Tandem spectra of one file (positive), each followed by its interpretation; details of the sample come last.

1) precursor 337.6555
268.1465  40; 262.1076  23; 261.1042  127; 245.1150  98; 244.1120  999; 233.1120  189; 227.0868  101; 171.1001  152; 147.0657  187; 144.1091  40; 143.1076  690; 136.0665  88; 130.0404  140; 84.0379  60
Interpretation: No annotation. Observed at 139 s.

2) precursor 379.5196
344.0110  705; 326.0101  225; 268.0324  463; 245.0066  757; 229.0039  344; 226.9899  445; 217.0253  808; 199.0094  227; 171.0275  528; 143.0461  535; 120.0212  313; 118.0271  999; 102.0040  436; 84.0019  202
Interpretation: No annotation. Observed at 158 s.

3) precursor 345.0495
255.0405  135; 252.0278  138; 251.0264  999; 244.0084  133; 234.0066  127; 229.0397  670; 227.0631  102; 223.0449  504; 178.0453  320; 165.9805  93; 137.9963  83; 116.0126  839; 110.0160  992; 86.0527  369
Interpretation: No confident match or formula. Observed at 160 s.

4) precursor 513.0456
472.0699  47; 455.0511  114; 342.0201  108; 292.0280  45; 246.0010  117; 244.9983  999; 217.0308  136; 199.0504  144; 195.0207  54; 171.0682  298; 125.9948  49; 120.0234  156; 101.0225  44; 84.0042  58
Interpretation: Unknown. Observed at 163 s.

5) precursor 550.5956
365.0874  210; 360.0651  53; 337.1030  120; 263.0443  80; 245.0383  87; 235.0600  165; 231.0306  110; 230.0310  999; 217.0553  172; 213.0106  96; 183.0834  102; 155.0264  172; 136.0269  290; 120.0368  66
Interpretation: No annotation. Observed at 165 s.

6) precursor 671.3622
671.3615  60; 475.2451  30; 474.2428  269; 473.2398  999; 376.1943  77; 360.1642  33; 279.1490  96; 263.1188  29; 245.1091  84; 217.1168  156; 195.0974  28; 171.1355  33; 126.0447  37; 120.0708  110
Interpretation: No confident match or formula. Observed at 169 s.

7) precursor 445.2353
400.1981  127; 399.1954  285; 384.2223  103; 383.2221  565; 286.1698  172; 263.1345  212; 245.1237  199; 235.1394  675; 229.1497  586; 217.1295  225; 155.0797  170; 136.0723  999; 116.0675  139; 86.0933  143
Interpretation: Not annotated. Observed at 170 s.

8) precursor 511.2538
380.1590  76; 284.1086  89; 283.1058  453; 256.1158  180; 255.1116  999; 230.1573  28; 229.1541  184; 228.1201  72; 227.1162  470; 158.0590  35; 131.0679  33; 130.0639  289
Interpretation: C27H35N4O6+; most likely C27H34N4O6 as [M+H]+. No structure assigned. Observed at 181 s.
Peaks:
130.0639: C9H8N+
227.1162: C14H15N2O+
229.1541: C11H21N2O3+
255.1116: C15H15N2O2+
380.1590: C21H22N3O4+

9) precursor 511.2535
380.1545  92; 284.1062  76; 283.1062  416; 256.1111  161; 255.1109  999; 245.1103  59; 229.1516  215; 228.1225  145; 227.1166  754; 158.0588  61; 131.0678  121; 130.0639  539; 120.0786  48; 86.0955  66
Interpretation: C27H35N4O6+; most likely C27H34N4O6 as [M+H]+. No structure assigned. Observed at 182 s.
Peaks:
86.0955: C5H12N+
130.0639: C9H8N+
158.0588: C10H8NO+
227.1166: C14H15N2O+
245.1103: C10H17N2O5+
255.1109: C15H15N2O2+
256.1111: C19H14N+
283.1062: C16H15N2O3+

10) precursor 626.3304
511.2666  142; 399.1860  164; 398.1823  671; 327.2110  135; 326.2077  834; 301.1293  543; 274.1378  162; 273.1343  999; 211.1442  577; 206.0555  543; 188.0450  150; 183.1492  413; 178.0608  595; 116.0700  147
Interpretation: C31H44N7O7+; most likely C31H43N7O7 as [M+H]+. No structure assigned. Likely class: Carboxylic acids and derivatives. Observed at 188 s.
Peaks:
116.0700: C5H10NO2+
178.0608: C8H8N3O2+
183.1492: C10H19N2O+
188.0450: C9H6N3O2+
206.0555: C9H8N3O3+
211.1442: C11H19N2O2+
398.1823: C20H24N5O4+

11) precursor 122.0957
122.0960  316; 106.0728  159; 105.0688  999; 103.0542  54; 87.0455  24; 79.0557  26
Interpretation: Ion formula C8H12N+; adduct and structure open. Observed at 190 s.
Peaks:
105.0688: C8H9+ (loss of NH3)
122.0960: C8H12N+ (precursor)

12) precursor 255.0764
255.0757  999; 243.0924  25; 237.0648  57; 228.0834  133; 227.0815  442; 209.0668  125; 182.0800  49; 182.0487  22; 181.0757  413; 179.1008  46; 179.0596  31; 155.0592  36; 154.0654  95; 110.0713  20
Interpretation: C14H11N2O3+; most likely C14H10N2O3 as [M+H]+. No structure assigned. Observed at 191 s.
Peaks:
154.0654: C11H8N+
155.0592: C10H7N2+
179.0596: C12H7N2+ (loss of C2H4O3)
181.0757: C12H9N2+ (loss of C2H2O3)
227.0815: C13H11N2O2+ (loss of CO)
237.0648: C14H9N2O2+ (loss of H2O)
255.0757: C14H11N2O3+ (precursor)
Ranked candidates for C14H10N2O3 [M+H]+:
9H-Pyrido(3,4-b)indole-3-carboxylic acid, 1-acetyl-, CC(=O)c1nc(C(=O)O)cc2c1[nH]c1ccccc12 15%
O=C(O)c1cc2c([nH]c3ccccc32)c(C=CO)n1 (in silico) 10%
something else 75%

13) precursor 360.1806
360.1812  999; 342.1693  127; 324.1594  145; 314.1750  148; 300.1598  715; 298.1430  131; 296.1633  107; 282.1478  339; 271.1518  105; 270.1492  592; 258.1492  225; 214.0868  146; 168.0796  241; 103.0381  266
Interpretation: C20H26NO5+; most likely C20H25NO5 as [M+H]+. No structure assigned. Observed at 192 s.
Peaks:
103.0381: C4H7O3+
168.0796: C12H10N+
214.0868: C13H12NO2+
258.1492: C16H20NO2+
270.1492: C17H20NO2+ (loss of C3H6O3)
282.1478: C18H20NO2+ (loss of C2H6O3)
296.1633: C19H22NO2+ (loss of CH2O2 + H2O)
298.1430: C18H20NO3+ (loss of C2H6O2)
300.1598: C18H22NO3+ (loss of C2H4O2)
314.1750: C19H24NO3+ (loss of CH2O2)
324.1594: C20H22NO3+ (loss of 2 H2O)
342.1693: C20H24NO4+ (loss of H2O)

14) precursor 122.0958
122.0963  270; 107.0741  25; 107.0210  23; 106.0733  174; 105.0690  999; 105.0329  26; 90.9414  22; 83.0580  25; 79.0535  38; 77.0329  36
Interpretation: Ion formula C8H12N+; adduct and structure open. Likely class: Benzene and substituted derivatives. Observed at 193 s.
Peaks:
105.0690: C8H9+ (loss of NH3)
122.0963: C8H12N+ (precursor)

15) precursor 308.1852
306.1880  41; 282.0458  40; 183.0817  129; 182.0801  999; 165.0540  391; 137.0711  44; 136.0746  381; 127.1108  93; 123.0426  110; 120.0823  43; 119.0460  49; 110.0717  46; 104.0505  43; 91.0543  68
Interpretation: [M+H]+ of C17H25NO4. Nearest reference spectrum Tyr-C8:0, CCCCCCCC(=O)NC(Cc1ccc(O)cc1)C(=O)O; the fit is partial, so an isomer is as likely. Belongs to Organic acids and derivatives > Carboxylic acids and derivatives. Observed at 195 s.
Peaks:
91.0543: C7H7+
123.0426: C7H7O2+
127.1108: C8H15O+
136.0746: C8H10NO+
165.0540: C9H9O3+
182.0801: C9H12NO3+

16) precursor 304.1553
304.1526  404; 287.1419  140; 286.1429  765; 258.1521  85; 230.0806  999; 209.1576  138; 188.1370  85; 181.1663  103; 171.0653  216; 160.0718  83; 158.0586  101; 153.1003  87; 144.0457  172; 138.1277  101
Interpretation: C17H22NO4+; most likely C17H21NO4 as [M+H]+. No structure assigned. Observed at 201 s.
Peaks:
138.1277: C9H16N+
144.0457: C9H6NO+
158.0586: C10H8NO+
171.0653: C8H11O4+
230.0806: C13H12NO3+ (loss of C4H10O)
286.1429: C17H20NO3+ (loss of H2O)
304.1526: C17H22NO4+ (precursor)
Ranked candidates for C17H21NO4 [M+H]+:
Hydromorphinol, CN1CCC23c4c5ccc(O)c4OC2C(O)CCC3(O)C1C5 10%
CCc1cc2c(cc1=COCC(C)C)NC=C(C(=O)O)C=2O 4%
something else 86%

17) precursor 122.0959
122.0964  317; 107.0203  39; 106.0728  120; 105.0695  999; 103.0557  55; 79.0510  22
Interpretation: Ion formula C8H12N+; adduct and structure open. Likely class: Benzene and substituted derivatives. Observed at 225 s.
Peaks:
105.0695: C8H9+ (loss of NH3)
122.0964: C8H12N+ (precursor)

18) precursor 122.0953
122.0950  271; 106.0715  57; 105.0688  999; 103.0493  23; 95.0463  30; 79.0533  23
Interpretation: Ion formula C8H12N+; adduct and structure open. Observed at 226 s.
Peaks:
105.0688: C8H9+ (loss of NH3)
122.0950: C8H12N+ (precursor)

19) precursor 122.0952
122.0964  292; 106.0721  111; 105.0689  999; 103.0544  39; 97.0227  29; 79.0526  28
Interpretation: Ion formula C8H12N+; adduct and structure open. Observed at 227 s.
Peaks:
105.0689: C8H9+ (loss of NH3)
122.0964: C8H12N+ (precursor)

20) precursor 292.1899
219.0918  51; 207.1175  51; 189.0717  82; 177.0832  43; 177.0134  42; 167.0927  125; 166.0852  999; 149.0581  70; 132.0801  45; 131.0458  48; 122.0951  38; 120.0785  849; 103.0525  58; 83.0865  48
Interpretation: C17H26NO3+; most likely C17H25NO3 as [M+H]+. No structure assigned. Likely class: Carboxylic acids and derivatives. Observed at 232 s.
Peaks:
83.0865: C6H11+
103.0525: C8H7+
132.0801: C9H10N+
149.0581: C9H9O2+
166.0852: C9H12NO2+
207.1175: C16H15+ (loss of CH11NO3)
Ranked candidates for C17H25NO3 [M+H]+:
Phe-C8:0, CCCCCCCC(=O)NC(Cc1ccccc1)C(=O)O 19%
something else 81%

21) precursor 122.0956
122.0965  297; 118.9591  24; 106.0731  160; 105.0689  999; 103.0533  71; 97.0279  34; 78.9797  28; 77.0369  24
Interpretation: Ion formula C8H12N+; adduct and structure open. Observed at 234 s.
Peaks:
105.0689: C8H9+ (loss of NH3)
122.0965: C8H12N+ (precursor)

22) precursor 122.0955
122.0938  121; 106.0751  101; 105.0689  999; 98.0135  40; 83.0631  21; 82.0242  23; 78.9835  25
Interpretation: Ion formula C8H12N+; adduct and structure open. Likely class: Benzene and substituted derivatives. Observed at 247 s.
Peaks:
105.0689: C8H9+ (loss of NH3)

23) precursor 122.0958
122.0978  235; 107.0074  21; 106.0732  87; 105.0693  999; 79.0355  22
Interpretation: Ion formula C8H12N+; adduct and structure open. Likely class: Benzene and substituted derivatives. Observed at 248 s.
Peaks:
105.0693: C8H9+ (loss of NH3)
122.0978: C8H12N+ (precursor)

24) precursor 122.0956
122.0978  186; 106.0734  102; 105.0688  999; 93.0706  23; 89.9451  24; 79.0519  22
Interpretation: Ion formula C8H12N+; adduct and structure open. Likely class: Benzene and substituted derivatives. Observed at 253 s.
Peaks:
105.0688: C8H9+ (loss of NH3)
122.0978: C8H12N+ (precursor)

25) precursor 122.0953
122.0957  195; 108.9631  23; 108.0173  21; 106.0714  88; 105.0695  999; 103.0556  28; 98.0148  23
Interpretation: Ion formula C8H12N+; adduct and structure open. Observed at 254 s.
Peaks:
105.0695: C8H9+ (loss of NH3)
122.0957: C8H12N+ (precursor)

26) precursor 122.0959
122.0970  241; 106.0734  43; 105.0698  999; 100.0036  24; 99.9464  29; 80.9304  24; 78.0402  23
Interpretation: Ion formula C8H12N+; adduct and structure open. Observed at 258 s.
Peaks:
105.0698: C8H9+ (loss of NH3)
122.0970: C8H12N+ (precursor)

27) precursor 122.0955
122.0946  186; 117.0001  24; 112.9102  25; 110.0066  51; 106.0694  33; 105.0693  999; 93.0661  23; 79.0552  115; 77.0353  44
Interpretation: Ion formula C8H12N+; adduct and structure open. Likely class: Benzene and substituted derivatives. Observed at 264 s.
Peaks:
79.0552: C6H7+ (loss of C2H5N)
105.0693: C8H9+ (loss of NH3)
122.0946: C8H12N+ (precursor)

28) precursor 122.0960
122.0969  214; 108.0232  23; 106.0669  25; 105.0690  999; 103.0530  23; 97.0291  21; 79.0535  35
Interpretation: Ion formula C8H12N+; adduct and structure open. Likely class: Benzene and substituted derivatives. Observed at 265 s.
Peaks:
105.0690: C8H9+ (loss of NH3)
122.0969: C8H12N+ (precursor)

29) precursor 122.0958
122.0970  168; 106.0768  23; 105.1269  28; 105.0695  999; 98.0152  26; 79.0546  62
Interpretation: Ion formula C8H12N+; adduct and structure open. Likely class: Benzene and substituted derivatives. Observed at 265 s.
Peaks:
79.0546: C6H7+ (loss of C2H5N)
105.0695: C8H9+ (loss of NH3)
122.0970: C8H12N+ (precursor)

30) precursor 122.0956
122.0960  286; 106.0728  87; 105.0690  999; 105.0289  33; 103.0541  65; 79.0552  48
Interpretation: Ion formula C8H12N+; adduct and structure open. Observed at 266 s.
Peaks:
79.0552: C6H7+ (loss of C2H5N)
105.0690: C8H9+ (loss of NH3)
122.0960: C8H12N+ (precursor)

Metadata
Study organism: Escherichia coli
MS platform: maXis 4G
Study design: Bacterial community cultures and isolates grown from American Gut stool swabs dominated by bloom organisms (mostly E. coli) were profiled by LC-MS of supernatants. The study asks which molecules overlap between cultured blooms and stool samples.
Material: culture supernatant
Medium: tryptic soy broth
Extract: solid-phase extraction, methanol eluate
Study: AMG Bloom Attack
MassIVE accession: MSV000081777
